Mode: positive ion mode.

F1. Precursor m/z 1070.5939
big peaks [25-100%]: 480.2718 / 498.2869 / 516.2966 / 517.2971 / 538.2872. mid-size peaks [5-25%]: 157.0420 [C6H9N2OS+] / 430.3051 / 462.2631 / 463.2919 / 464.2689 / 466.3030 / 474.3169 / 481.2725 / 482.2807 / 498.2230 / 499.2873 / 500.2784 / 515.3123 / 518.2993 / 520.2711 / 533.3224 / 534.3378 / 535.3107 / 536.2052 / 538.3492 / 539.3062 / 540.2884 / 584.3459 / 1037.8357 / 1051.5414 / 1052.5322 / 1053.5739 [C52H90N2NaO14S2+ (NH3 lost)] / 1054.5632 [C51H89N3NaO14S2+ (CH4 lost)] / 1055.5769 / 1055.6647. small peaks [0-5%]: 575.2006.
Result: Ion formula C52H93N3NaO14S2+; adduct and structure open. This ion alone may not settle the call. Estimated probability 0.96. Retention 295 s.

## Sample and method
Species: Mus musculus
Instrument: maXis 4G
Study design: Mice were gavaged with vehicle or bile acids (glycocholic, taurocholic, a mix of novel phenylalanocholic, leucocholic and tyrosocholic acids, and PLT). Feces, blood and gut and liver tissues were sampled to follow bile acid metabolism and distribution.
Material: jejunum
Extract: methanol-water (7:3)
Treatment: vehicle
Project: Bile acids gavage experiment
